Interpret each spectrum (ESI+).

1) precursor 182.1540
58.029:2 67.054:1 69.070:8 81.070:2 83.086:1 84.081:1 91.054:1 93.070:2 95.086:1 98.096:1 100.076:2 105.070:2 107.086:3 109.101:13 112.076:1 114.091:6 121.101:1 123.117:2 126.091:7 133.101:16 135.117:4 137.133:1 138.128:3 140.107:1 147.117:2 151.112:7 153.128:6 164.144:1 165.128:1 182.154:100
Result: Likely formula C11H19NO ([M+H]+, ion C11H20NO+). (p = 0.83). Observed at 18.6 min.
Peaks:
  182.154: C11H20NO+ (precursor)
  165.128: C11H17O+ (loss of NH3)
  164.144: C11H18N+ (loss of H2O)
  153.128: C10H17O+ (loss of CH3N)
  151.112: C10H15O+ (loss of CH5N)
  147.117: C11H15+ (loss of H2O + NH3)
  138.128: C9H16N+ (loss of C2H4O)
  135.117: C10H15+ (loss of CH5NO)
  133.101: C10H13+ (loss of CH7NO)
  126.091: C7H12NO+ (loss of C4H8)
  123.117: C9H15+ (loss of C2H5NO)
  114.091: C6H12NO+ (loss of C5H8)
  112.076: C6H10NO+ (loss of C5H10)
  109.101: C8H13+ (loss of C3H7NO)
  107.086: C8H11+ (loss of C3H9NO)
  105.070: C8H9+ (loss of C3H11NO)
  100.076: C5H10NO+ (loss of C6H10)
  95.086: C7H11+ (loss of C4H9NO)
  93.070: C7H9+ (loss of C4H11NO)
  91.054: C7H7+ (loss of C4H13NO)
  84.081: C5H10N+ (loss of C6H10O)
  83.086: C6H11+ (loss of C5H9NO)
  81.070: C6H9+
  69.070: C5H9+
  67.054: C5H7+
  58.029: C2H4NO+

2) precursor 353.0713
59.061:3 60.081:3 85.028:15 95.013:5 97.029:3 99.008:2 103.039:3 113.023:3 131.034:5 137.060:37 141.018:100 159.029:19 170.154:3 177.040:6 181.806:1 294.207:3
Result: The ion is C12H17O12+. (p = 0.98). Observed at 18.4 min.
Peaks:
  177.040: C6H9O6+
  159.029: C6H7O5+
  141.018: C6H5O4+
  137.060: C8H9O2+
  131.034: C5H7O4+
  95.013: C5H3O2+
  85.028: C4H5O2+
Structure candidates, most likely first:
  Digalacturonate, O=C(O)C1OC(OC2C(C(=O)O)OC(O)C(O)C2O)C(O)C(O)C1O as [M+H-H2O]+, p=0.29
  Oligouronides, O=C(O)C1=CC(O)C(O)C(OC2C(C(=O)O)OC(O)C(O)C2O)O1 as [M+H]+, p=0.13
  2-(beta-glucopyranosyluronic acid)-glucuronic acid, O=C(O)C1OC(OC2C(O)OC(C(=O)O)C(O)C2O)C(O)C(O)C1O as [M+H-H2O]+, p=0.03
  O=C(O)C1=CC(O)C(OC2OC(C(=O)O)C(O)C(O)C2O)C(O)O1 as [M+H]+ (in silico), p=0.03
  something else, p=0.52

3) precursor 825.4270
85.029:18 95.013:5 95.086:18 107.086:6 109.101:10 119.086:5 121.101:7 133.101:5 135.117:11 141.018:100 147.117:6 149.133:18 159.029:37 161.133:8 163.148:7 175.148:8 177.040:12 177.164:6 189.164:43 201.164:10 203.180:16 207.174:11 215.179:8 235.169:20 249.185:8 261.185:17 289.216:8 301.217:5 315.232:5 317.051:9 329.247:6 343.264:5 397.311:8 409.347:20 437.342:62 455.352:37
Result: Likely formula C42H64O16 ([M+H]+, ion C42H65O16+). Class: Prenol lipids. (p = 0.99). Observed at 17.9 min.
Peaks:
  455.352: C30H47O3+
  437.342: C30H45O2+
  409.347: C29H45O+
  397.311: C27H41O2+
  343.264: C23H35O2+
  329.247: C22H33O2+
  317.051: C12H13O10+
  315.232: C21H31O2+
  301.217: C20H29O2+
  289.216: C19H29O2+
  261.185: C17H25O2+
  249.185: C16H25O2+
  235.169: C15H23O2+
  215.179: C16H23+
  207.174: C14H23O+
  203.180: C15H23+
  201.164: C15H21+
  189.164: C14H21+
  177.164: C13H21+
  177.040: C6H9O6+
  175.148: C13H19+
  163.148: C12H19+
  161.133: C12H17+
  159.029: C6H7O5+
  149.133: C11H17+
  147.117: C11H15+
  141.018: C6H5O4+
  135.117: C10H15+
  133.101: C10H13+
  121.101: C9H13+
  119.086: C9H11+
  109.101: C8H13+
  107.086: C8H11+
  95.086: C7H11+
  95.013: C5H3O2+
  85.029: C4H5O2+

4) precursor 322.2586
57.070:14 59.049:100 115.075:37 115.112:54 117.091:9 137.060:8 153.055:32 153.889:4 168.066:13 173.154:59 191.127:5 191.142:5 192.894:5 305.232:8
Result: Likely formula C16H32O5 ([M+NH4]+, ion C16H36NO5+). Class: Organooxygen compounds. (p = 0.97). Observed at 18.8 min.
Peaks:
  305.232: C16H33O5+ (loss of NH3)
  191.127: C9H19O4+
  173.154: C10H21O2+
  137.060: C8H9O2+
  117.091: C6H13O2+
  115.112: C7H15O+
  115.075: C6H11O2+
  59.049: C3H7O+
  57.070: C4H9+

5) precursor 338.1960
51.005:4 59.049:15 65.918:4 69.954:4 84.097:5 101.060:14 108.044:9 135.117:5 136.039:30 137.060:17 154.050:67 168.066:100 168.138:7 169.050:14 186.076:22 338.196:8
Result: The ion is C18H28NO5+. (p = 0.99). Observed at 18.0 min.
Peaks:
  338.196: C18H28NO5+ (precursor)
  186.076: C8H12NO4+
  169.050: C8H9O4+
  168.138: C10H18NO+
  168.066: C8H10NO3+
  154.050: C7H8NO3+
  137.060: C8H9O2+
  136.039: C7H6NO2+
  135.117: C10H15+
  108.044: C6H6NO+
  101.060: C5H9O2+
  59.049: C3H7O+

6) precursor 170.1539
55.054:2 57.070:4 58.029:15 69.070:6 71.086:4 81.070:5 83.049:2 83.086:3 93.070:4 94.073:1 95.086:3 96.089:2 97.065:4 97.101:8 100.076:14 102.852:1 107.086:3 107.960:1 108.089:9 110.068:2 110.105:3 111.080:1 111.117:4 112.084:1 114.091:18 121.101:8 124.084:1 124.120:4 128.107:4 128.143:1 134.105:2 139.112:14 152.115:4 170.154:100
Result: The ion is C10H20NO+. (p = 1.00). Observed at 18.4 min.
Peaks:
  170.154: C10H20NO+ (precursor)
  139.112: C9H15O+ (loss of CH5N)
  128.143: C8H18N+ (loss of C2H2O)
  128.107: C7H14NO+ (loss of C3H6)
  121.101: C9H13+ (loss of CH7NO)
  114.091: C6H12NO+ (loss of C4H8)
  111.117: C8H15+ (loss of C2H5NO)
  111.080: C7H11O+ (loss of C3H9N)
  107.086: C8H11+ (loss of C2H9NO)
  100.076: C5H10NO+ (loss of C5H10)
  97.101: C7H13+ (loss of C3H7NO)
  97.065: C6H9O+ (loss of C4H11N)
  95.086: C7H11+ (loss of C3H9NO)
  93.070: C7H9+ (loss of C3H11NO)
  83.086: C6H11+ (loss of C4H9NO)
  83.049: C5H7O+ (loss of C5H13N)
  81.070: C6H9+ (loss of C4H11NO)
  71.086: C5H11+ (loss of C5H9NO)
  69.070: C5H9+
  58.029: C2H4NO+
  57.070: C4H9+
  55.054: C4H7+

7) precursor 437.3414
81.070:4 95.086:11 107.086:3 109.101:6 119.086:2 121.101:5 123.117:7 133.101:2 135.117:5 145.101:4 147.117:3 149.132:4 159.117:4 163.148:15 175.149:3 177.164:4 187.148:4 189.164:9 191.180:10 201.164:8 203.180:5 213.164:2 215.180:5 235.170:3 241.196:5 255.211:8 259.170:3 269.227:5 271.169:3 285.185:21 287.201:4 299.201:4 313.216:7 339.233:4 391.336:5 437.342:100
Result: The ion is C30H45O2+. Class: Prenol lipids. (p = 1.00). Observed at 18.1 min.
Peaks:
  437.342: C30H45O2+ (precursor)
  391.336: C29H43+ (loss of CH2O2)
  313.216: C21H29O2+
  299.201: C20H27O2+
  287.201: C19H27O2+
  285.185: C19H25O2+
  271.169: C18H23O2+
  269.227: C20H29+
  259.170: C17H23O2+
  255.211: C19H27+
  241.196: C18H25+
  235.170: C15H23O2+
  215.180: C16H23+
  213.164: C16H21+
  203.180: C15H23+
  201.164: C15H21+
  191.180: C14H23+
  189.164: C14H21+
  187.148: C14H19+
  177.164: C13H21+
  175.149: C13H19+
  163.148: C12H19+
  159.117: C12H15+
  149.132: C11H17+
  147.117: C11H15+
  145.101: C11H13+
  135.117: C10H15+
  133.101: C10H13+
  123.117: C9H15+
  121.101: C9H13+
  119.086: C9H11+
  109.101: C8H13+
  107.086: C8H11+
  95.086: C7H11+
  81.070: C6H9+

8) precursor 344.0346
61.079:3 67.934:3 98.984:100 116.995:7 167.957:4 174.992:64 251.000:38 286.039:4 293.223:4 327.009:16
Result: Likely formula C9H18Cl3O4P ([M+NH4]+, ion C9H22Cl3NO4P+). Class: Organic phosphoric acids and derivatives. (p = 0.97). Observed at 18.4 min.
Peaks:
  327.009: C9H19Cl3O4P+ (loss of NH3)
Structure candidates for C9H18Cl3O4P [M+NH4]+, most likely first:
  Tris(1-chloro-2-propyl)phosphate, CC(CCl)OP(=O)(OC(C)CCl)OC(C)CCl, p=0.30
  Tris(3-chloropropyl) phosphate, O=P(OCCCCl)(OCCCCl)OCCCCl, p=0.07
  Tris(2-chloropropyl) phosphate, CC(Cl)COP(=O)(OCC(C)Cl)OCC(C)Cl, p=0.05
  bis(1-chloropropan-2-yl) 2-chloropropyl phosphate, CC(Cl)COP(=O)(OC(C)CCl)OC(C)CCl, p=0.04
  something else, p=0.54

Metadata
Run type: pooled QC
Method: laboratory 24
Project: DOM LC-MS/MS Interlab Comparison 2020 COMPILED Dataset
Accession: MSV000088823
